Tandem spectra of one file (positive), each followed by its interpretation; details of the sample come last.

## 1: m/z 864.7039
257.2105 (161) C15H29O3+
285.2336 (137)
293.2270 (104)
311.2363 (214) C22H31O+
337.2729 (138)
519.4396 (3828) C33H59O4+
543.4367 (619)
545.4542 (1108) C35H61O4+
549.4857 (86)
551.5005 (565) C35H67O4+
565.4795 (1001) C35H65O5+
567.4385 (807) C37H59O4+
569.4562 (251) C37H61O4+
571.4713 (88)
573.4856 (104)
577.5167 (840) C37H69O4+
591.4963 (1653) C37H67O5+
597.4828 (99)
619.4727 (207) C41H63O4+
621.4859 (183) C41H65O4+
623.5012 (128)
647.5012 (1024) C43H67O4+
829.6599 (95)
847.6784 (1257) C55H91O6+
864.7065 (9999) C55H94NO6+ precursor
Call: triacylglycerol; TG 52:8; C55H90O6; [M+NH4]+. Eluted at 575 s.

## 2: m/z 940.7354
201.1640 (253) C15H21+
267.2114 (258) C20H27+
285.2217 (303) C20H29O+
337.2739 (780) C21H37O3+
359.2578 (177)
595.4704 (422) C39H63O4+
619.4729 (415) C41H63O4+
621.4865 (5385) C41H65O4+
623.5034 (134)
643.4697 (690) C43H63O4+
645.4855 (132)
647.5016 (114)
923.7103 (1123) C61H95O6+
937.7092 (121)
940.7338 (9999) C61H98NO6+ precursor
Call: triacylglycerol; TG 58:12; C61H94O6; [M+NH4]+. Only the total of carbons and double bonds is known. Eluted at 577 s.

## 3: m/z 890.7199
195.0357 (51)
201.1640 (64)
261.2216 (56)
267.2096 (65)
279.2322 (71)
283.2262 (58)
285.2199 (79)
311.2562 (180)
335.2593 (73)
543.4373 (51)
545.4554 (1438) C35H61O4+
569.4561 (565) C37H61O4+
571.4712 (1351) C37H63O4+
573.4838 (69)
575.4990 (186)
577.5158 (1279) C37H69O4+
589.4750 (106)
591.4968 (2145) C37H67O5+
593.4541 (166) C39H61O4+
593.5118 (200) C37H69O5+
595.4692 (627) C39H63O4+
597.4850 (249) C39H65O4+
599.5012 (162) C39H67O4+
603.5311 (732) C39H71O4+
617.5125 (1832) C39H69O5+
619.4719 (276) C41H63O4+
619.5252 (61)
621.4856 (145) C41H65O4+
623.4988 (104)
645.4862 (266) C43H65O4+
647.4992 (157)
855.6821 (71)
873.7208 (1417) C57H95NO5+•
890.7289 (9999) C57H96NO6+ precursor
Call: Ion formula C57H96NO6+; adduct and structure open. Likely class: Glycerolipids. Eluted at 578 s.

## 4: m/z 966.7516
201.1642 (110) C15H21+
267.2103 (105)
285.2210 (98)
293.2260 (73)
311.2392 (113)
337.2733 (401) C21H37O3+
385.2731 (81)
621.4849 (2680) C41H65O4+
623.5023 (73)
645.4813 (443)
647.5003 (2315) C43H67O4+
669.4856 (452) C45H65O4+
671.5020 (73)
949.7203 (684)
963.6457 (84)
966.7473 (9999) C63H100NO6+ precursor
Call: Precursor ion composition C63H100NO6+; no structure assigned. Eluted at 584 s.

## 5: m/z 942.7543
201.1636 (202) C15H21+
203.1793 (182) C15H23+
267.2108 (200) C20H27+
269.2265 (205) C20H29+
285.2214 (222) C20H29O+
287.2363 (191) C20H31O+
337.2733 (823) C21H37O3+
339.2893 (158) C21H39O3+
359.2571 (111)
361.2725 (109)
595.4658 (111)
597.4856 (1487) C39H65O4+
619.4713 (77)
621.4857 (3083) C41H65O4+
623.5008 (3808) C41H67O4+
625.5151 (107)
643.4702 (129)
645.4844 (939) C43H65O4+
647.4994 (587)
907.7088 (100)
925.7214 (1517)
939.7126 (128)
942.7480 (9999) C61H100NO6+ precursor
Call: Ion formula C61H100NO6+; adduct and structure open. Eluted at 587 s.

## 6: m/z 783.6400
59.0631 (9999)
60.0643 (1123)
184.0736 (6696) C5H15NO4P+
185.0795 (1237)
467.4136 (969)
523.4774 (923)
723.5412 (1671)
724.4946 (561)
781.0774 (582)
Call: Fragments are those of a sphingomyelin. Mass fits SM 40:3;O2, C45H87N2O6P, as [M+H]+. Sum composition; the individual chains are not resolved. Eluted at 588 s.

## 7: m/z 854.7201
285.2236 (98)
311.2405 (75)
507.4302 (71)
509.4543 (697) C32H61O4+
521.4551 (403) C33H61O4+
533.4525 (312)
535.4700 (1142) C34H63O4+
549.4855 (373) C35H65O4+
551.5005 (82) C35H67O4+
552.5004 (163) C34H66NO4+
552.5218 (73)
553.5067 (225)
555.4381 (234) C36H59O4+
557.4431 (82)
559.4754 (101) C36H63O4+
561.4738 (78)
569.4590 (152) C37H61O4+
571.4586 (66)
575.5014 (89) C37H67O4+
579.5364 (160) C37H71O4+
580.5372 (324)
581.4555 (254) C38H61O4+
581.5391 (450)
583.4643 (207)
595.4701 (202) C39H63O4+
597.4842 (260) C39H65O4+
599.4999 (174) C39H67O4+
601.5198 (89) C39H69O4+
609.4811 (174)
623.5035 (86) C41H67O4+
625.5131 (108)
637.5134 (186)
772.6484 (1048) C48H86NO6+
837.6880 (765)
847.6750 (171)
854.7181 (9999) C54H96NO6+ precursor
Call: Ion formula C54H96NO6+; adduct and structure open. Likely class: Glycerolipids. Eluted at 591 s.

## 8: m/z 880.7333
197.0806 (56)
201.1646 (64)
267.2120 (78) C20H27+
285.2227 (152) C20H29O+
299.2561 (98)
311.2555 (83)
337.2730 (129) C21H37O3+
339.2889 (54)
521.4534 (89) C33H61O4+
535.4699 (430) C34H63O4+
547.4688 (435) C35H63O4+
559.4686 (442)
561.4852 (1714) C36H65O4+
571.4724 (77) C37H63O4+
573.4816 (150)
575.4998 (254)
579.5266 (90)
581.4542 (131) C38H61O4+
583.4686 (438)
585.4806 (56)
587.5099 (68)
595.4683 (137)
597.4802 (84)
599.4927 (76)
607.4644 (96)
609.4840 (151)
621.4817 (418)
623.4997 (352) C41H67O4+
625.5278 (88)
635.5049 (150) C42H67O4+
637.5146 (50)
798.6583 (1269) C50H88NO6+
845.6968 (85) C56H93O5+
862.7896 (59)
863.7032 (796)
880.7318 (9999) C56H98NO6+ precursor
Call: Formula only (level 4): ion C56H98NO6+; adduct uncertain. Eluted at 593 s.

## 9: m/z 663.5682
147.1149 (341)
155.0697 (242)
161.1324 (219)
203.1807 (431) C15H23+
229.2005 (262)
243.2084 (606)
257.2208 (346)
295.2247 (891)
369.3505 (9999) C27H45+
439.1975 (1313)
495.2580 (865)
551.3214 (1102)
607.4063 (1384)
Call: C45H75O3+; most likely C45H74O3 as [M+H]+. No structure assigned. Likely class: Steroids and steroid derivatives. Eluted at 603 s.

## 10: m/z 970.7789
203.1791 (91)
269.2264 (105)
293.2258 (106)
311.2363 (181) C22H31O+
313.2657 (215)
339.2886 (374) C21H39O3+
623.5013 (1211) C41H67O4+
624.5032 (77)
625.5166 (3784) C41H69O4+
627.5313 (91)
647.5015 (165) C43H67O4+
649.5159 (1639) C43H69O4+
651.5311 (478) C43H71O4+
671.4990 (463)
673.5159 (96)
697.5157 (702) C47H69O4+
935.7437 (79)
953.7532 (1105)
970.7793 (9999) C63H104NO6+ precursor
Call: Level 3: TG 60:11 | C63H100O6 | [M+NH4]+. Only the total of carbons and double bonds is known. Eluted at 605 s.

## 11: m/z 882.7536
197.0815 (114) C10H13O4+
201.1643 (89)
267.2101 (102) C20H27+
285.2245 (168)
287.2369 (61)
299.2557 (151)
311.2504 (71)
313.2748 (159) C19H37O3+
325.2752 (81)
339.2916 (147)
535.4701 (129) C34H63O4+
537.4865 (869) C34H65O4+
549.4873 (723) C35H65O4+
561.4882 (704) C36H65O4+
563.5040 (2278) C36H67O4+
575.5012 (121) C37H67O4+
577.5185 (212) C37H69O4+
583.4706 (490) C38H63O4+
585.4907 (165) C38H65O4+
587.5032 (76)
589.5244 (53)
595.4715 (128) C39H63O4+
597.4862 (330) C39H65O4+
599.4988 (56)
609.4883 (713) C40H65O4+
611.5024 (284) C40H67O4+
623.5046 (512) C41H67O4+
625.5193 (266) C41H69O4+
637.5164 (118) C42H69O4+
800.6787 (681) C50H90NO6+
847.7179 (76)
864.8168 (195)
865.7229 (1218) C56H97O6+
875.7075 (119)
879.9333 (68)
882.7508 (9999) C56H100NO6+ precursor
Call: Ion formula C56H100NO6+; adduct and structure open. Eluted at 606 s.

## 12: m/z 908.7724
201.1637 (82) C15H21+
267.2102 (67) C20H27+
281.2282 (71) C21H29+
285.2211 (71) C20H29O+
299.2358 (106) C21H31O+
313.2719 (91) C19H37O3+
325.2726 (50)
327.2875 (55)
337.2736 (134) C21H37O3+
339.2870 (147)
561.4834 (177)
563.5020 (765) C36H67O4+
575.4994 (1415)
587.4988 (359)
589.5170 (1433) C38H69O4+
599.4955 (52)
601.5223 (58)
603.5302 (158)
606.6115 (53)
607.5641 (197) C39H75O4+
609.4858 (378) C40H65O4+
611.5002 (759) C40H67O4+
613.5198 (55)
621.4838 (263)
623.5038 (375) C41H67O4+
635.4982 (669)
637.5167 (98) C42H69O4+
649.5162 (166) C43H69O4+
826.6906 (899) C52H92NO6+
873.7178 (56)
890.8205 (120)
891.7354 (1226)
901.7195 (57)
905.8218 (57)
908.7644 (9999) C58H102NO6+ precursor
Call: Ion formula C58H102NO6+; adduct and structure open. Likely class: Glycerolipids. Eluted at 609 s.

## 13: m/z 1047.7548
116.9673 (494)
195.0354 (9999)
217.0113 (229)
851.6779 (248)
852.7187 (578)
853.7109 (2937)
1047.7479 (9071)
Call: No annotation. Eluted at 610 s.

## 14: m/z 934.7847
264.2704 (71)
293.2270 (70)
311.2375 (98) C22H31O+
337.2736 (72)
339.2931 (120)
575.5029 (292) C37H67O4+
587.4981 (150)
589.5165 (1988) C38H69O4+
599.4968 (54)
601.5160 (587) C39H69O4+
606.6133 (106)
611.5009 (51)
612.6046 (97)
613.5169 (157) C40H69O4+
615.5330 (261) C40H71O4+
621.4813 (51)
623.4985 (107)
635.5027 (455) C42H67O4+
637.5198 (489) C42H69O4+
639.5312 (56)
647.5024 (249) C43H67O4+
649.5179 (284) C43H69O4+
851.7018 (53)
852.7078 (1416) C54H94NO6+
916.8391 (636)
917.7573 (692) C60H101O6+
934.7815 (9999) C60H104NO6+ precursor
Call: Ion formula C60H104NO6+; adduct and structure open. Likely class: Glycerolipids. Eluted at 612 s.

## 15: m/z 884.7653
261.2215 (77) C18H29O+
264.2682 (115) C18H34N+
287.2359 (67) C20H31O+
299.2550 (54)
313.2726 (127) C19H37O3+
337.2753 (81) C21H37O3+
339.2894 (107) C21H39O3+
537.4847 (284) C34H65O4+
549.4868 (135) C35H65O4+
551.5024 (224) C35H67O4+
561.4883 (158) C36H65O4+
563.5009 (1053) C36H67O4+
565.5154 (73)
573.4857 (150) C37H65O4+
575.5009 (440) C37H67O4+
577.5178 (141) C37H69O4+
580.8273 (149)
581.8352 (90)
585.4870 (613) C38H65O4+
586.5937 (80) C40H76NO+
587.5029 (823) C38H67O4+
589.5175 (836) C38H69O4+
591.5355 (173) C38H71O4+
597.4866 (498) C39H65O4+
599.5009 (771) C39H67O4+
601.5159 (360) C39H69O4+
603.5326 (114) C39H71O4+
611.5016 (693) C40H67O4+
612.8824 (79)
613.5187 (117) C40H69O4+
625.5199 (330) C41H69O4+
639.5309 (64) C42H71O4+
849.7352 (115) C56H97O5+
866.8323 (1074)
867.7421 (1216) C56H99O6+
884.7683 (9999) C56H102NO6+ precursor
Call: triacylglycerol; TG 53:5; C56H98O6; [M+NH4]+. Sum composition; the individual chains are not resolved. Eluted at 614 s.

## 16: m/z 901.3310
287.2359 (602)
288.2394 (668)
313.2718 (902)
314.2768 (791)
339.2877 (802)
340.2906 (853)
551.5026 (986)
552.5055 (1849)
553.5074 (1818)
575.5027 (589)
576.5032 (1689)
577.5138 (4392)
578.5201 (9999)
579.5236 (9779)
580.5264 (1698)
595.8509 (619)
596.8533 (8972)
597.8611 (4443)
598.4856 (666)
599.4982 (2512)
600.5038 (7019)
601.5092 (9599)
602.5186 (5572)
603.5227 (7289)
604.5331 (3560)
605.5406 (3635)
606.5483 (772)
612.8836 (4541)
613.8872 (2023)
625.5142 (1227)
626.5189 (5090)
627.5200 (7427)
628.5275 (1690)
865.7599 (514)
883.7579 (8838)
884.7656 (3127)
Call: No annotation. Eluted at 621 s.

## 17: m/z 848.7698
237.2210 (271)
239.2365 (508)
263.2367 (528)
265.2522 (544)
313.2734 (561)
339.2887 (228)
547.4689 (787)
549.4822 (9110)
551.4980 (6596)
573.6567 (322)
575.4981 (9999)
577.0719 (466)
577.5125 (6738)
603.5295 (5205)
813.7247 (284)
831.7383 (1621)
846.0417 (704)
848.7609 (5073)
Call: Not annotated. Eluted at 624 s.

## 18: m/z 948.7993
293.2267 (93)
311.2361 (197) C22H31O+
339.2883 (173) C21H39O3+
341.3034 (116)
601.5180 (234) C39H69O4+
603.5328 (3874) C39H71O4+
625.5178 (137)
627.5314 (726) C41H71O4+
629.5500 (78)
647.5024 (498) C43H67O4+
649.5173 (1285) C43H69O4+
651.5306 (408)
931.7665 (1011)
945.7431 (87)
948.7955 (9999) C61H106NO6+ precursor
Call: Ion formula C61H106NO6+; adduct and structure open. Likely class: Glycerolipids. Eluted at 624 s.

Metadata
Organism: Homo sapiens
Study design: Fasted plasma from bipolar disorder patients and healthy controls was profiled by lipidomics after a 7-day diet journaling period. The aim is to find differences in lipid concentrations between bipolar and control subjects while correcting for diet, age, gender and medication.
Material: fasted plasma
Clinical group: healthy control
Method: positive mode QTOF
Title: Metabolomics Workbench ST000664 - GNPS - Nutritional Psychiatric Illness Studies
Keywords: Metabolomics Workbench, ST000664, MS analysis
